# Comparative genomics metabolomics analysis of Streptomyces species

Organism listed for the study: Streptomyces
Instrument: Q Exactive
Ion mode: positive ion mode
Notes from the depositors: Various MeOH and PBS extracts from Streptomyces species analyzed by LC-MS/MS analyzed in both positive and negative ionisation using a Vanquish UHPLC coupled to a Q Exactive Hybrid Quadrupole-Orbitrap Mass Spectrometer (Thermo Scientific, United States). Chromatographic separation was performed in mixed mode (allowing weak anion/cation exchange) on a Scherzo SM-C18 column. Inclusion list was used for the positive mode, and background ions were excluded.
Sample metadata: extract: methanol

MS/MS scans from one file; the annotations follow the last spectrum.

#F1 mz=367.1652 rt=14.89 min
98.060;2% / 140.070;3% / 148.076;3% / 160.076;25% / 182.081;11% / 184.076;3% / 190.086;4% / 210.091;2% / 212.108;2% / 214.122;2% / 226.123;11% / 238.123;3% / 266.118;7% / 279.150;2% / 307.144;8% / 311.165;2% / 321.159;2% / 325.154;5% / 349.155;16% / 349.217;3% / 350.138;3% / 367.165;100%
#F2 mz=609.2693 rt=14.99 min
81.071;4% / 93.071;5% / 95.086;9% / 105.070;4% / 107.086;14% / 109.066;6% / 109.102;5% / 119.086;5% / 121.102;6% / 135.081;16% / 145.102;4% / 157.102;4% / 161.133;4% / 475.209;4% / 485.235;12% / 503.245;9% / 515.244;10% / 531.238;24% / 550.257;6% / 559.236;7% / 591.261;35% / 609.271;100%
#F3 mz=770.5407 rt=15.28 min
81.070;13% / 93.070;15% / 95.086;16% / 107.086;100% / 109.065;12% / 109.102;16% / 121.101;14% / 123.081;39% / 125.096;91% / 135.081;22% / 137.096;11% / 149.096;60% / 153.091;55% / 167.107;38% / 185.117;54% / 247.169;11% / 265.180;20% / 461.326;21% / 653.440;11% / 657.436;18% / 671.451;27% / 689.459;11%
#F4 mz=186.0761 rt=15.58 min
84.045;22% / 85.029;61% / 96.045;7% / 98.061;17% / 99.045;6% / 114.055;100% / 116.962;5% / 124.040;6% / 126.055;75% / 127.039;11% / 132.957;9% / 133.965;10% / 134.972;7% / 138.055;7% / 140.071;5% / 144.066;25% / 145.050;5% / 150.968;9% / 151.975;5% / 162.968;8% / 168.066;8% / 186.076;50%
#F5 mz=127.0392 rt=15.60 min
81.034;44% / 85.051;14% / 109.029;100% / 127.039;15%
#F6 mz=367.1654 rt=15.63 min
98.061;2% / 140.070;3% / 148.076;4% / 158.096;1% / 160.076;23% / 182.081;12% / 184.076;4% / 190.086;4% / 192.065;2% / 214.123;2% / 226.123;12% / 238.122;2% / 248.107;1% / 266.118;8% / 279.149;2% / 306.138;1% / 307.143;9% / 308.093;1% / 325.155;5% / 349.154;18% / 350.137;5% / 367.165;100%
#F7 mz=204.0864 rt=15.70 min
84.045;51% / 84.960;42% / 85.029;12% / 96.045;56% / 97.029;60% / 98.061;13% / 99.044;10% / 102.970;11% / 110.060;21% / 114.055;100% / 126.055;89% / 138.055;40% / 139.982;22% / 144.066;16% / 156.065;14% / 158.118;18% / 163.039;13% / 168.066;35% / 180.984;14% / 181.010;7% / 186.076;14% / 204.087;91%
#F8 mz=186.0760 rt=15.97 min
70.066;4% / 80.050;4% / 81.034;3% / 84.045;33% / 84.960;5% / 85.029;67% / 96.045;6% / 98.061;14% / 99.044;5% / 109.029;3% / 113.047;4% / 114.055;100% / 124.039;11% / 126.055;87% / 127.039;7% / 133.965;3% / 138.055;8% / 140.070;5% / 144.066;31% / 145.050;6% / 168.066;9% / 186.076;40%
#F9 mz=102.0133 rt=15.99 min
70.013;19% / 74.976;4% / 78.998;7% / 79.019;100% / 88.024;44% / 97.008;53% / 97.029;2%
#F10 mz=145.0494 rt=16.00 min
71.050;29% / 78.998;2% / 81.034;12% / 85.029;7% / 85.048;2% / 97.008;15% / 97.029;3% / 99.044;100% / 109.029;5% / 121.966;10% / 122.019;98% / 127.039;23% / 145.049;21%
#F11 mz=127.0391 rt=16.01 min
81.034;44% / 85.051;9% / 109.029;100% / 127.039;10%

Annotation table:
F1 (367.1652): C21H23N2O4+; most likely C21H22N2O4 as [M+H]+. No structure assigned.
Peak assignments: 98.060 C5H8NO+; 140.070 C7H10NO2+; 148.076 C9H10NO+; 160.076 C10H10NO+; 182.081 C9H12NO3+; 184.076 C12H10NO+; 190.086 C11H12NO2+; 210.091 C14H12NO+; 212.108 C14H14NO+; 214.122 C14H16NO+; 226.123 C15H16NO+; 238.123 C16H16NO+; 266.118 C17H16NO2+; 279.150 C18H19N2O+ (C3H4O3 lost); 311.165 C20H23O3+ (CN2O lost); 367.165 C21H23N2O4+ (precursor)
Structure candidates for C21H22N2O4 [M+H]+, most likely first: Speradine a, CC(=O)C1=C(O)C2C3C4C(=O)N(C)c5cccc(c54)CC3C(C)(C)N2C1=O, p=0.23; other, p=0.77
F2 (609.2693): Ion formula probably C34H41O10+.
Peak assignments: 81.071 C6H9+; 93.071 C7H9+; 95.086 C7H11+; 105.070 C8H9+; 107.086 C8H11+; 109.066 C7H9O+; 109.102 C8H13+; 119.086 C9H11+; 121.102 C9H13+; 135.081 C9H11O+; 145.102 C11H13+; 157.102 C12H13+; 161.133 C12H17+; 485.235 C31H33O5+; 503.245 C31H35O6+; 515.244 C32H35O6+ (C2H6O4 lost); 531.238 C32H35O7+ (C2H6O3 lost); 550.257 C32H38O8+•; 559.236 C33H35O8+ (CH6O2 lost); 591.261 C34H39O9+ (H2O lost); 609.271 C34H41O10+ (precursor)
F3 (770.5407): C42H76NO11+; most likely C42H72O11 as [M+NH4]+. No structure assigned.
Peak assignments: 81.070 C6H9+; 93.070 C7H9+; 95.086 C7H11+; 107.086 C8H11+; 109.065 C7H9O+; 109.102 C8H13+; 121.101 C9H13+; 123.081 C8H11O+; 125.096 C8H13O+; 135.081 C9H11O+; 137.096 C9H13O+; 149.096 C10H13O+; 153.091 C9H13O2+; 167.107 C10H15O2+; 185.117 C10H17O3+; 247.169 C16H23O2+; 657.436 C39H61O8+
F4 (186.0761): Ion formula C8H12NO4+; adduct and structure open.
Peak assignments: 84.045 C4H6NO+; 85.029 C4H5O2+; 96.045 C5H6NO+ (C3H6O3 lost); 98.061 C5H8NO+ (C3H4O3 lost); 99.045 C5H7O2+ (C3H5NO2 lost); 114.055 C5H8NO2+ (C3H4O2 lost); 124.040 C6H6NO2+ (C2H6O2 lost); 126.055 C6H8NO2+ (C2H4O2 lost); 127.039 C6H7O3+ (C2H5NO lost); 138.055 C7H8NO2+ (CH4O2 lost); 140.071 C7H10NO2+ (CH2O2 lost); 144.066 C6H10NO3+ (C2H2O lost); 145.050 C6H9O4+ (C2H3N lost); 168.066 C8H10NO3+ (H2O lost); 186.076 C8H12NO4+ (precursor)
F5 (127.0392): Ion formula C6H7O3+; adduct and structure open.
Peak assignments: 81.034 C5H5O+ (CH2O2 lost); 109.029 C6H5O2+ (H2O lost); 127.039 C6H7O3+ (precursor)
F6 (367.1654): C21H23N2O4+; most likely C21H22N2O4 as [M+H]+. No structure assigned.
Peak assignments: 98.061 C5H8NO+; 140.070 C7H10NO2+; 148.076 C9H10NO+; 158.096 C11H12N+; 160.076 C10H10NO+; 182.081 C9H12NO3+; 184.076 C12H10NO+; 190.086 C11H12NO2+; 192.065 C10H10NO3+; 214.123 C14H16NO+; 226.123 C15H16NO+; 248.107 C17H14NO+; 266.118 C17H16NO2+; 308.093 C18H14NO4+ (C3H9N lost); 325.155 C19H21N2O3+ (C2H2O lost); 367.165 C21H23N2O4+ (precursor)
Structure candidates for C21H22N2O4 [M+H]+, most likely first: Speradine a, CC(=O)C1=C(O)C2C3C4C(=O)N(C)c5cccc(c54)CC3C(C)(C)N2C1=O, p=0.23; other, p=0.77
F7 (204.0864): Ion formula C8H14NO5+; adduct and structure open. Class: Organooxygen compounds.
Peak assignments: 84.045 C4H6NO+; 85.029 C4H5O2+; 96.045 C5H6NO+; 97.029 C5H5O2+; 98.061 C5H8NO+; 99.044 C5H7O2+; 110.060 C6H8NO+ (C2H6O4 lost); 114.055 C5H8NO2+ (C3H6O3 lost); 126.055 C6H8NO2+ (C2H6O3 lost); 138.055 C7H8NO2+ (CH6O3 lost); 144.066 C6H10NO3+ (C2H4O2 lost); 156.065 C7H10NO3+ (CH4O2 lost); 168.066 C8H10NO3+ (2 H2O lost); 186.076 C8H12NO4+ (H2O lost); 204.087 C8H14NO5+ (precursor)
F8 (186.0760): Ion formula C8H12NO4+; adduct and structure open.
Peak assignments: 80.050 C5H6N+; 84.045 C4H6NO+; 85.029 C4H5O2+; 96.045 C5H6NO+ (C3H6O3 lost); 98.061 C5H8NO+ (C3H4O3 lost); 99.044 C5H7O2+ (C3H5NO2 lost); 114.055 C5H8NO2+ (C3H4O2 lost); 124.039 C6H6NO2+ (C2H6O2 lost); 126.055 C6H8NO2+ (C2H4O2 lost); 127.039 C6H7O3+ (C2H5NO lost); 138.055 C7H8NO2+ (CH4O2 lost); 140.070 C7H10NO2+ (CH2O2 lost); 144.066 C6H10NO3+ (C2H2O lost); 145.050 C6H9O4+ (C2H3N lost); 168.066 C8H10NO3+ (H2O lost); 186.076 C8H12NO4+ (precursor)
F9 (102.0133): No annotation.
F10 (145.0494): Ion formula C6H9O4+; adduct and structure open.
Peak assignments: 71.050 C4H7O+ (C2H2O3 lost); 81.034 C5H5O+ (CH2O2 + H2O lost); 85.029 C4H5O2+ (C2H4O2 lost); 99.044 C5H7O2+ (CH2O2 lost); 109.029 C6H5O2+ (2 H2O lost); 127.039 C6H7O3+ (H2O lost); 145.049 C6H9O4+ (precursor)
F11 (127.0391): Ion formula C6H7O3+; adduct and structure open.
Peak assignments: 81.034 C5H5O+ (CH2O2 lost); 109.029 C6H5O2+ (H2O lost); 127.039 C6H7O3+ (precursor)
